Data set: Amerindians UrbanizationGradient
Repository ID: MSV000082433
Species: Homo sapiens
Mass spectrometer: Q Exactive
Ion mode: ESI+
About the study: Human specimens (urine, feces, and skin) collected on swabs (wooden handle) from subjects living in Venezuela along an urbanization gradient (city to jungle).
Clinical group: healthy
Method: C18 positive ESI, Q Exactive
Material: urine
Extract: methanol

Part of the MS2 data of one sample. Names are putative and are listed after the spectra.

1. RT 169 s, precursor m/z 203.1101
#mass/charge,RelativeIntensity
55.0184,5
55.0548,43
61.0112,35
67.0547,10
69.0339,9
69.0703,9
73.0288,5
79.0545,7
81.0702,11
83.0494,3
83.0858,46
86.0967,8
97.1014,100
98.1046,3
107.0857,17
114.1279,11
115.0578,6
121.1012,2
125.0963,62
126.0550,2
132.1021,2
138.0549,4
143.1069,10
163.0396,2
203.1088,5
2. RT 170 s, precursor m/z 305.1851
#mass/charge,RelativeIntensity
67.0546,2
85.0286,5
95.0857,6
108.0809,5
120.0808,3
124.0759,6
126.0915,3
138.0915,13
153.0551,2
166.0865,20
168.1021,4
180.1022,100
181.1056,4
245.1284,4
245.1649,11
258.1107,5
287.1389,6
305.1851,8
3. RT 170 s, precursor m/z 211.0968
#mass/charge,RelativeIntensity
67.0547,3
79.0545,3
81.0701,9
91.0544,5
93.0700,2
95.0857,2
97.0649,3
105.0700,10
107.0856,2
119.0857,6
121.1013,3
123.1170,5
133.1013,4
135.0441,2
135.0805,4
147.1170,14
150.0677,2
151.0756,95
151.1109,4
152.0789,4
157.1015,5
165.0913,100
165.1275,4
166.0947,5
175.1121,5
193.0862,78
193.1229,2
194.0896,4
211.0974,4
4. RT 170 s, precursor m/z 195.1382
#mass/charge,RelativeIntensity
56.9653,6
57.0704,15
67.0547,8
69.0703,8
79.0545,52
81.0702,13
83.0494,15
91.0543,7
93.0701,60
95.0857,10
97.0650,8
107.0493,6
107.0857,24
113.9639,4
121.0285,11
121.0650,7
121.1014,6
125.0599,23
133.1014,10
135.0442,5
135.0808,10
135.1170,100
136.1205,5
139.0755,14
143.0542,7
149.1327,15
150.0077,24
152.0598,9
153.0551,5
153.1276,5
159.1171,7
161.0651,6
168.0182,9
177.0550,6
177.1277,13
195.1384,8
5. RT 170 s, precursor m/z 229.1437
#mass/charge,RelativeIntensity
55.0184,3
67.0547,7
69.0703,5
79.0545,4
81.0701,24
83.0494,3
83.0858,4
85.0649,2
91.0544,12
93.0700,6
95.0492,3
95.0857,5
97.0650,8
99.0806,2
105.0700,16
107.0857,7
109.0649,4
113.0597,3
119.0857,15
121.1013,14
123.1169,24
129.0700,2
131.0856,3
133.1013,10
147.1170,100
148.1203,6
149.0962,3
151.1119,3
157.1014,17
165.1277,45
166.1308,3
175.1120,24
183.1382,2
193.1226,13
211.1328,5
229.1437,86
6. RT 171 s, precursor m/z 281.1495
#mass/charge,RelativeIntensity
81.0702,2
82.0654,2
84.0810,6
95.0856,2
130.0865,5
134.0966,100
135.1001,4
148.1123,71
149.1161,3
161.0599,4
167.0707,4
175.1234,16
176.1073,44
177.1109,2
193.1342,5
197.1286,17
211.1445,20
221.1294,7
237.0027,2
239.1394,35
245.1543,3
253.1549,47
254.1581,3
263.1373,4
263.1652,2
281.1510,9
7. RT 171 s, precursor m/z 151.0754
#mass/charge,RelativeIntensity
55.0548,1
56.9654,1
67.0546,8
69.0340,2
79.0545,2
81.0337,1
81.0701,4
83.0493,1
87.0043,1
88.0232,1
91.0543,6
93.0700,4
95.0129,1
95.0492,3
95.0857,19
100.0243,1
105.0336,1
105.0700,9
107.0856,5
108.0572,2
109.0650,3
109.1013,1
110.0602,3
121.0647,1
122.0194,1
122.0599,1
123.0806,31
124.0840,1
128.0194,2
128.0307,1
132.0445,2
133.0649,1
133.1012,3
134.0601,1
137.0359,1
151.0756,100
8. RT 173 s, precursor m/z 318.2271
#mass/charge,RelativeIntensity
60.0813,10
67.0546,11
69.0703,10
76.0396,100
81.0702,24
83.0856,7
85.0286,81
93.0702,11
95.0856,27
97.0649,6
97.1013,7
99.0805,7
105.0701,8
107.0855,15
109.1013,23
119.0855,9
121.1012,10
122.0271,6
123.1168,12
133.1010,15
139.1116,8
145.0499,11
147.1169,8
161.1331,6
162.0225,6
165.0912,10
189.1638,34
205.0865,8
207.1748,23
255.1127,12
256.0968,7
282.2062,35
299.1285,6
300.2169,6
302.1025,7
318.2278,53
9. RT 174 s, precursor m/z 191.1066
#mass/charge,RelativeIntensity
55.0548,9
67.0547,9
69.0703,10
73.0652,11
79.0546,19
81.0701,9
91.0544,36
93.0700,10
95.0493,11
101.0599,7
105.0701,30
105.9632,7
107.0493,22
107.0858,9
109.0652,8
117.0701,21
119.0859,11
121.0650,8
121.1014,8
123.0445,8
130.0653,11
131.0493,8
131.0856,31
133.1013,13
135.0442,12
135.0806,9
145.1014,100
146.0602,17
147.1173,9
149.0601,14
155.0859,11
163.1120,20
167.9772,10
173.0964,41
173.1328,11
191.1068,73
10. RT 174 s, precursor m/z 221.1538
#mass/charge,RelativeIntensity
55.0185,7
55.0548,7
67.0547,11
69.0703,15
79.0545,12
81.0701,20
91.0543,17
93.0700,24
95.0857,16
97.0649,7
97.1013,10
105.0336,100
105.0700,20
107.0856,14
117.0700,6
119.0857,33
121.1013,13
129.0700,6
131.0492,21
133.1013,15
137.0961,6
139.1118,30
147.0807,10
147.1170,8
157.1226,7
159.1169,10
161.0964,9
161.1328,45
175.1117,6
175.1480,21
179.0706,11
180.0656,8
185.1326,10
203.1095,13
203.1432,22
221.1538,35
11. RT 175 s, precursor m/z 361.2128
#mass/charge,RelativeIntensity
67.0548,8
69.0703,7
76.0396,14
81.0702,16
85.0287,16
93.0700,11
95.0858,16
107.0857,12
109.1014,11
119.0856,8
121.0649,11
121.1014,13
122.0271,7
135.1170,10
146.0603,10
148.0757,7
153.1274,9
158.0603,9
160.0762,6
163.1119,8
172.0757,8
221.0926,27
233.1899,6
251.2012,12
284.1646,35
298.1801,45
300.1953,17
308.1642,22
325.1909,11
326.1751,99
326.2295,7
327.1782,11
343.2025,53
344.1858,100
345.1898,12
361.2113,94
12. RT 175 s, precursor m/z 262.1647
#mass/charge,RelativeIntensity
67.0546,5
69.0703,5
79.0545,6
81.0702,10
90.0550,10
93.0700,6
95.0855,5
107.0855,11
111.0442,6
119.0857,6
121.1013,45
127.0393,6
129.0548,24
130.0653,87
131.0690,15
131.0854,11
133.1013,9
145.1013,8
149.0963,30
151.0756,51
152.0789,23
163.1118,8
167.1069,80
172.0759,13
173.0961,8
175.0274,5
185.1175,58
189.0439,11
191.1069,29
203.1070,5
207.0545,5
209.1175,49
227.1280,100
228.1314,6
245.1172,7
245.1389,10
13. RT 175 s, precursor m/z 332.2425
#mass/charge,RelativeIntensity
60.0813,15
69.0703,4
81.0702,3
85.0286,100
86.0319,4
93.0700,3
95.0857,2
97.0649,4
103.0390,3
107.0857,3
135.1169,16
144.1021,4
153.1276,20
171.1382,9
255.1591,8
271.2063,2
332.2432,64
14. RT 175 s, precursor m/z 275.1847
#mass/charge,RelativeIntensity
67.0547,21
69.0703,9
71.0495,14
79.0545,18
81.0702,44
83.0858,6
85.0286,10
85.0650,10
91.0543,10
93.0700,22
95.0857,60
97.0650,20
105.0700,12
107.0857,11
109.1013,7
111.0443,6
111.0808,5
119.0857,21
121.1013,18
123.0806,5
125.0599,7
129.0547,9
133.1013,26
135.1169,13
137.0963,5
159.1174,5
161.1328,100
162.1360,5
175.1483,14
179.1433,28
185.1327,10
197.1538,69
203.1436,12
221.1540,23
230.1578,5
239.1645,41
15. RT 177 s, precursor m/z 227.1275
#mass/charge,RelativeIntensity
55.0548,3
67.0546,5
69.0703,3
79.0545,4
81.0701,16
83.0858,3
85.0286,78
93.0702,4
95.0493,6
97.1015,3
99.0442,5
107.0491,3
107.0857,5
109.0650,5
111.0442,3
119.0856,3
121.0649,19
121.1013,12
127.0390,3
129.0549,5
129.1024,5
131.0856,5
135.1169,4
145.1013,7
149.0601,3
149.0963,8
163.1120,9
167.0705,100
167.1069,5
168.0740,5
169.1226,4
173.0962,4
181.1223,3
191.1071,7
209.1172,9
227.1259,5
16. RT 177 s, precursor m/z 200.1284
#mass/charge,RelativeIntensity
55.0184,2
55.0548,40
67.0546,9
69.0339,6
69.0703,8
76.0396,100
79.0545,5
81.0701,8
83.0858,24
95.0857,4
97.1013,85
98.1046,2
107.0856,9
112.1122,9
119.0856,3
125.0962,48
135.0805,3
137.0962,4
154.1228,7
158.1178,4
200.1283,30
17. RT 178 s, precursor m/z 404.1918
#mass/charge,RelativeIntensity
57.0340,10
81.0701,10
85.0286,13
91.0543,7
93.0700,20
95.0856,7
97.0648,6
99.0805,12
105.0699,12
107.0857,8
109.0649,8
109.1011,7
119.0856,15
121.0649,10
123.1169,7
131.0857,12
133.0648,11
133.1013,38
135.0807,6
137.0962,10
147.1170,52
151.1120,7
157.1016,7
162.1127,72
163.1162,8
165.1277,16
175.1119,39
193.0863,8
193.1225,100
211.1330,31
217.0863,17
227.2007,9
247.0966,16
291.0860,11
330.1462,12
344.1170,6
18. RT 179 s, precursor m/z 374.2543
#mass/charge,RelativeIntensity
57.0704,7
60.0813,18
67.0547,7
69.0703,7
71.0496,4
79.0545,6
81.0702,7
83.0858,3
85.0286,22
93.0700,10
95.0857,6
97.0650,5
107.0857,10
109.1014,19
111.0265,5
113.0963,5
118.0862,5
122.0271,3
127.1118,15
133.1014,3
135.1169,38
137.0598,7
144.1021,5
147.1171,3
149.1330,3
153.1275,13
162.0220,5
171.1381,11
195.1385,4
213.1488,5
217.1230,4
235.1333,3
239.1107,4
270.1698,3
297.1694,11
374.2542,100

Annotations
1 (203.1101): Ion formula C10H19O2S+; adduct and structure open.
Peaks: 55.0184 C3H3O+; 55.0548 C4H7+; 61.0112 C2H5S+; 67.0547 C5H7+; 69.0339 C4H5O+; 69.0703 C5H9+; 73.0288 C3H5O2+; 79.0545 C6H7+; 81.0702 C6H9+; 83.0858 C6H11+; 97.1014 C7H13+; 107.0857 C8H11+ (C2H8O2S lost); 115.0578 C6H11S+ (C4H8O2 lost); 125.0963 C8H13O+ (C2H6OS lost); 143.1069 C8H15O2+ (C2H4S lost); 203.1088 C10H19O2S+ precursor
2 (305.1851): Ion formula C17H25N2O3+; adduct and structure open. Estimated probability 0.98.
Peaks: 85.0286 C4H5O2+; 95.0857 C7H11+; 108.0809 C7H10N+; 124.0759 C7H10NO+; 138.0915 C8H12NO+; 166.0865 C9H12NO2+; 180.1022 C10H14NO2+; 245.1284 C14H17N2O2+ (C3H8O lost); 245.1649 C15H21N2O+ (C2H4O2 lost); 305.1851 C17H25N2O3+ precursor
3 (211.0968): Ion formula C11H15O4+; adduct and structure open. Likely class: Phenylpropanoic acids.
Peaks: 81.0701 C6H9+; 91.0544 C7H7+; 105.0700 C8H9+; 119.0857 C9H11+ (C2H4O4 lost); 123.1170 C9H15+ (C2O4 lost); 151.0756 C9H11O2+ (C2H4O2 lost); 165.0913 C10H13O2+ (CH2O2 lost); 193.0862 C11H13O3+ (H2O lost); 211.0974 C11H15O4+ precursor
4 (195.1382): Ion formula C12H19O2+; adduct and structure open.
Peaks: 57.0704 C4H9+; 67.0547 C5H7+; 69.0703 C5H9+; 79.0545 C6H7+; 81.0702 C6H9+; 83.0494 C5H7O+; 91.0543 C7H7+; 93.0701 C7H9+; 95.0857 C7H11+; 97.0650 C6H9O+ (C6H10O lost); 107.0493 C7H7O+ (C5H12O lost); 107.0857 C8H11+ (C4H8O2 lost); 121.0650 C8H9O+ (C4H10O lost); 121.1014 C9H13+ (C3H6O2 lost); 125.0599 C7H9O2+ (C5H10 lost); 133.1014 C10H13+ (C2H6O2 lost); 135.0808 C9H11O+ (C3H8O lost); 135.1170 C10H15+ (C2H4O2 lost); 139.0755 C8H11O2+ (C4H8 lost); 149.1327 C11H17+ (CH2O2 lost); 153.1276 C10H17O+ (C2H2O lost); 159.1171 C12H15+ (2 H2O lost); 177.1277 C12H17O+ (H2O lost); 195.1384 C12H19O2+ precursor
5 (229.1437): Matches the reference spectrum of FA 12:2;O2: C12H20O4, ion [M+H]+. Only the carbons, unsaturation and extra oxygens of the chain are known. (fatty acid).
Peaks: 55.0184 C3H3O+; 67.0547 C5H7+; 69.0703 C5H9+; 79.0545 C6H7+; 81.0701 C6H9+; 83.0494 C5H7O+; 83.0858 C6H11+; 85.0649 C5H9O+; 91.0544 C7H7+; 93.0700 C7H9+; 95.0492 C6H7O+; 95.0857 C7H11+; 97.0650 C6H9O+; 99.0806 C6H11O+; 105.0700 C8H9+; 107.0857 C8H11+; 109.0649 C7H9O+; 113.0597 C6H9O2+; 119.0857 C9H11+; 121.1013 C9H13+; 123.1169 C9H15+; 129.0700 C10H9+; 133.1013 C10H13+ (C2H8O4 lost); 147.1170 C11H15+ (CH6O4 lost); 157.1014 C12H13+ (H8O4 lost); 165.1277 C11H17O+ (CH2O2 + H2O lost); 175.1120 C12H15O+ (3 H2O lost); 183.1382 C11H19O2+ (CH2O2 lost); 193.1226 C12H17O2+ (2 H2O lost); 229.1437 C12H21O4+ precursor
6 (281.1495): Ion C14H21N2O4+, likely [M+H]+ of C14H20N2O4; structure open. Likely class: Carboxylic acids and derivatives.
Structure candidates for C14H20N2O4 [M+H]+, most likely first: CC(=O)NC(CCCCn1c(C)ccc1C=O)C(=O)O (in silico): 14%; CC(=O)NC1C=CC(CCC(NC(C)=O)C(=O)O)C=C1: 9%; CC(=O)NC(CCCCn1cccc1C(C)=O)C(=O)O (in silico): 4%; none of these: 73%
Peaks: 84.0810 C5H10N+; 130.0865 C6H12NO2+; 134.0966 C9H12N+; 148.1123 C10H14N+; 161.0599 C10H9O2+; 167.0707 C9H11O3+; 175.1234 C11H15N2+; 176.1073 C11H14NO+; 193.1342 C11H17N2O+ (C3H4O3 lost); 197.1286 C10H17N2O2+ (C4H4O2 lost); 211.1445 C11H19N2O2+ (C3H2O2 lost); 221.1294 C12H17N2O2+ (C2H4O2 lost); 239.1394 C12H19N2O3+ (C2H2O lost); 253.1549 C13H21N2O3+ (CO lost); 281.1510 C14H21N2O4+ precursor
7 (151.0754): Ion formula C9H11O2+; adduct and structure open. May be an in-source fragment. Estimated probability 1.00.
Peaks: 67.0546 C5H7+ (C4H4O2 lost); 69.0340 C4H5O+ (C5H6O lost); 79.0545 C6H7+ (C3H4O2 lost); 81.0701 C6H9+ (C3H2O2 lost); 91.0543 C7H7+ (C2H4O2 lost); 93.0700 C7H9+ (C2H2O2 lost); 95.0492 C6H7O+ (C3H4O lost); 95.0857 C7H11+ (C2O2 lost); 105.0700 C8H9+ (CH2O2 lost); 107.0856 C8H11+ (CO2 lost); 109.0650 C7H9O+ (C2H2O lost); 121.0647 C8H9O+ (CH2O lost); 123.0806 C8H11O+ (CO lost); 133.0649 C9H9O+ (H2O lost); 151.0756 C9H11O2+ precursor
8 (318.2271): acylcarnitine; CAR 9:0;O; C16H31NO5; [M+H]+. The places of the oxygens and of any double bond are not determined.
Peaks: 60.0813 C3H10N+; 67.0546 C5H7+; 69.0703 C5H9+; 76.0396 C2H6NO2+; 81.0702 C6H9+; 83.0856 C6H11+; 85.0286 C4H5O2+; 93.0702 C7H9+; 95.0856 C7H11+; 97.0649 C6H9O+; 97.1013 C7H13+; 99.0805 C6H11O+; 105.0701 C8H9+; 107.0855 C8H11+; 109.1013 C8H13+; 119.0855 C9H11+; 121.1012 C9H13+; 123.1168 C9H15+; 133.1010 C10H13+; 139.1116 C9H15O+; 145.0499 C6H9O4+; 147.1169 C11H15+; 161.1331 C12H17+; 165.0912 C10H13O2+; 189.1638 C14H21+; 207.1748 C14H23O+; 282.2062 C16H28NO3+ (2 H2O lost); 300.2169 C16H30NO4+ (H2O lost); 318.2278 C16H32NO5+ precursor
9 (191.1066): Ion formula C12H15O2+; adduct and structure open. May be an in-source fragment. Estimated probability 1.00.
Peaks: 55.0548 C4H7+; 67.0547 C5H7+; 69.0703 C5H9+; 73.0652 C4H9O+; 79.0546 C6H7+; 81.0701 C6H9+; 91.0544 C7H7+; 93.0700 C7H9+ (C5H6O2 lost); 95.0493 C6H7O+ (C6H8O lost); 101.0599 C5H9O2+ (C7H6 lost); 105.0701 C8H9+ (C4H6O2 lost); 107.0493 C7H7O+ (C5H8O lost); 107.0858 C8H11+ (C4H4O2 lost); 109.0652 C7H9O+ (C5H6O lost); 117.0701 C9H9+ (C3H6O2 lost); 119.0859 C9H11+ (C3H4O2 lost); 121.0650 C8H9O+ (C4H6O lost); 121.1014 C9H13+ (C3H2O2 lost); 123.0445 C7H7O2+ (C5H8 lost); 131.0493 C9H7O+ (C3H8O lost); 131.0856 C10H11+ (C2H4O2 lost); 133.1013 C10H13+ (C2H2O2 lost); 135.0442 C8H7O2+ (C4H8 lost); 135.0806 C9H11O+ (C3H4O lost); 145.1014 C11H13+ (CH2O2 lost); 147.1173 C11H15+ (CO2 lost); 149.0601 C9H9O2+ (C3H6 lost); 155.0859 C12H11+ (2 H2O lost); 163.1120 C11H15O+ (CO lost); 173.0964 C12H13O+ (H2O lost); 191.1068 C12H15O2+ precursor
10 (221.1538): Ion formula C14H21O2+; adduct and structure open. Estimated probability 1.00.
Peaks: 55.0185 C3H3O+; 55.0548 C4H7+; 67.0547 C5H7+; 69.0703 C5H9+; 79.0545 C6H7+; 81.0701 C6H9+; 91.0543 C7H7+; 93.0700 C7H9+; 95.0857 C7H11+; 97.0649 C6H9O+; 97.1013 C7H13+; 105.0336 C7H5O+; 105.0700 C8H9+; 107.0856 C8H11+; 117.0700 C9H9+; 119.0857 C9H11+; 121.1013 C9H13+; 133.1013 C10H13+ (C4H8O2 lost); 137.0961 C9H13O+ (C5H8O lost); 139.1118 C9H15O+ (C5H6O lost); 147.0807 C10H11O+ (C4H10O lost); 147.1170 C11H15+ (C3H6O2 lost); 157.1226 C9H17O2+ (C5H4 lost); 159.1169 C12H15+ (C2H6O2 lost); 161.0964 C11H13O+ (C3H8O lost); 161.1328 C12H17+ (C2H4O2 lost); 175.1117 C12H15O+ (C2H6O lost); 175.1480 C13H19+ (CH2O2 lost); 185.1326 C14H17+ (2 H2O lost); 203.1432 C14H19O+ (H2O lost); 221.1538 C14H21O2+ precursor
11 (361.2128): Ion C20H29N2O4+, likely [M+H]+ of C20H28N2O4; structure open.
Peaks: 67.0548 C5H7+; 69.0703 C5H9+; 76.0396 C2H6NO2+; 81.0702 C6H9+; 85.0287 C4H5O2+; 93.0700 C7H9+; 95.0858 C7H11+; 107.0857 C8H11+; 109.1014 C8H13+; 119.0856 C9H11+; 121.0649 C8H9O+; 121.1014 C9H13+; 135.1170 C10H15+; 146.0603 C9H8NO+; 148.0757 C9H10NO+; 153.1274 C10H17O+; 158.0603 C10H8NO+; 160.0762 C10H10NO+; 163.1119 C11H15O+; 172.0757 C11H10NO+; 221.0926 C11H13N2O3+; 233.1899 C16H25O+; 251.2012 C16H27O2+; 284.1646 C18H22NO2+ (C2H7NO2 lost); 298.1801 C19H24NO2+ (CH5NO2 lost); 300.1953 C19H26NO2+ (CH3NO2 lost); 308.1642 C20H22NO2+ (2 H2O + NH3 lost); 325.1909 C20H25N2O2+ (2 H2O lost); 326.1751 C20H24NO3+ (H2O + NH3 lost); 343.2025 C20H27N2O3+ (H2O lost); 344.1858 C20H26NO4+ (NH3 lost); 361.2113 C20H29N2O4+ precursor
12 (262.1647): Ion formula C12H24NO5+; adduct and structure open.
Peaks: 67.0546 C5H7+; 69.0703 C5H9+; 79.0545 C6H7+; 81.0702 C6H9+; 93.0700 C7H9+; 95.0855 C7H11+; 107.0855 C8H11+; 111.0442 C6H7O2+; 119.0857 C9H11+; 121.1013 C9H13+; 127.0393 C6H7O3+; 129.0548 C6H9O3+; 131.0854 C10H11+; 133.1013 C10H13+; 145.1013 C11H13+; 149.0963 C10H13O+; 151.0756 C9H11O2+; 163.1118 C11H15O+ (CH9NO4 lost); 167.1069 C10H15O2+ (C2H9NO3 lost); 173.0961 C12H13O+ (H11NO4 lost); 185.1175 C10H17O3+ (C2H7NO2 lost); 191.1069 C12H15O2+ (H9NO3 lost); 209.1175 C12H17O3+ (2 H2O + NH3 lost); 227.1280 C12H19O4+ (H2O + NH3 lost); 245.1389 C12H21O5+ (NH3 lost)
13 (332.2425): CAR 10:0;O, C17H33NO5, [M+H]+; acylcarnitine by its class-specific fragments.
Peaks: 60.0813 C3H10N+; 85.0286 C4H5O2+; 135.1169 C10H15+; 153.1276 C10H17O+; 171.1382 C10H19O2+; 255.1591 C14H23O4+ (C3H11NO lost); 332.2432 C17H34NO5+ precursor
14 (275.1847): Ion C14H27O5+, likely [M+H]+ of C14H26O5; structure open. Estimated probability 0.99.
Peaks: 67.0547 C5H7+; 69.0703 C5H9+; 71.0495 C4H7O+; 79.0545 C6H7+; 81.0702 C6H9+; 83.0858 C6H11+; 85.0286 C4H5O2+; 85.0650 C5H9O+; 91.0543 C7H7+; 93.0700 C7H9+; 95.0857 C7H11+; 97.0650 C6H9O+; 105.0700 C8H9+; 107.0857 C8H11+; 109.1013 C8H13+; 111.0443 C6H7O2+; 111.0808 C7H11O+; 119.0857 C9H11+; 121.1013 C9H13+; 123.0806 C8H11O+; 125.0599 C7H9O2+; 129.0547 C6H9O3+; 133.1013 C10H13+; 135.1169 C10H15+; 137.0963 C9H13O+; 159.1174 C12H15+; 161.1328 C12H17+; 175.1483 C13H19+; 179.1433 C12H19O+ (C2H8O4 lost); 185.1327 C14H17+ (H10O5 lost); 197.1538 C12H21O2+ (C2H6O3 lost); 203.1436 C14H19O+ (H8O4 lost); 221.1540 C14H21O2+ (3 H2O lost); 239.1645 C14H23O3+ (2 H2O lost)
15 (227.1275): Ion formula C12H19O4+; adduct and structure open.
Peaks: 67.0546 C5H7+; 81.0701 C6H9+; 85.0286 C4H5O2+; 95.0493 C6H7O+; 99.0442 C5H7O2+; 107.0857 C8H11+; 109.0650 C7H9O+; 121.0649 C8H9O+; 121.1013 C9H13+; 129.0549 C6H9O3+ (C6H10O lost); 131.0856 C10H11+ (C2H8O4 lost); 145.1013 C11H13+ (CH6O4 lost); 149.0963 C10H13O+ (C2H6O3 lost); 163.1120 C11H15O+ (CH2O2 + H2O lost); 167.0705 C9H11O3+ (C3H8O lost); 167.1069 C10H15O2+ (C2H4O2 lost); 191.1071 C12H15O2+ (2 H2O lost); 209.1172 C12H17O3+ (H2O lost); 227.1259 C12H19O4+ precursor
16 (200.1284): Level 3: related to the [M+H-H2O]+ ion of 3-hydroxynonanoyl glycine, CCCCCCC(O)CC(=O)NCC(=O)O, with -CH2 (-14.0157 Da). Ion formula C10H18NO3+. The formula is firmer than the structure.
Peaks: 55.0184 C3H3O+; 55.0548 C4H7+; 67.0546 C5H7+; 69.0339 C4H5O+; 69.0703 C5H9+; 76.0396 C2H6NO2+; 79.0545 C6H7+; 81.0701 C6H9+; 83.0858 C6H11+; 95.0857 C7H11+; 97.1013 C7H13+; 107.0856 C8H11+ (C2H7NO3 lost); 119.0856 C9H11+ (CH7NO3 lost); 125.0962 C8H13O+ (C2H5NO2 lost); 154.1228 C9H16NO+ (CH2O2 lost); 200.1283 C10H18NO3+ precursor
17 (404.1918): Ion formula C18H30NO9+; adduct and structure open.
Peaks: 57.0340 C3H5O+; 81.0701 C6H9+; 85.0286 C4H5O2+; 91.0543 C7H7+; 93.0700 C7H9+; 95.0856 C7H11+; 97.0648 C6H9O+; 99.0805 C6H11O+; 105.0699 C8H9+; 107.0857 C8H11+; 109.0649 C7H9O+; 109.1011 C8H13+; 119.0856 C9H11+; 121.0649 C8H9O+; 123.1169 C9H15+; 131.0857 C10H11+; 133.0648 C9H9O+; 133.1013 C10H13+; 135.0807 C9H11O+; 137.0962 C9H13O+; 147.1170 C11H15+; 151.1120 C10H15O+; 157.1016 C12H13+; 162.1127 C7H16NO3+; 165.1277 C11H17O+; 175.1119 C12H15O+; 193.0863 C11H13O3+; 193.1225 C12H17O2+; 211.1330 C12H19O3+; 217.0863 C13H13O3+; 227.2007 C14H27O2+; 291.0860 C15H15O6+
18 (374.2543): CAR 12:1;O2, C19H35NO6, [M+H]+; acylcarnitine by its class-specific fragments.
Peaks: 57.0704 C4H9+; 60.0813 C3H10N+; 67.0547 C5H7+; 69.0703 C5H9+; 71.0496 C4H7O+; 79.0545 C6H7+; 81.0702 C6H9+; 83.0858 C6H11+; 85.0286 C4H5O2+; 93.0700 C7H9+; 95.0857 C7H11+; 97.0650 C6H9O+; 107.0857 C8H11+; 109.1014 C8H13+; 113.0963 C7H13O+; 118.0862 C5H12NO2+; 127.1118 C8H15O+; 133.1014 C10H13+; 135.1169 C10H15+; 137.0598 C8H9O2+; 144.1021 C7H14NO2+; 147.1171 C11H15+; 149.1330 C11H17+; 153.1275 C10H17O+; 171.1381 C10H19O2+; 195.1385 C12H19O2+; 213.1488 C12H21O3+; 270.1698 C14H24NO4+; 297.1694 C16H25O5+ (C3H11NO lost); 374.2542 C19H36NO6+ precursor
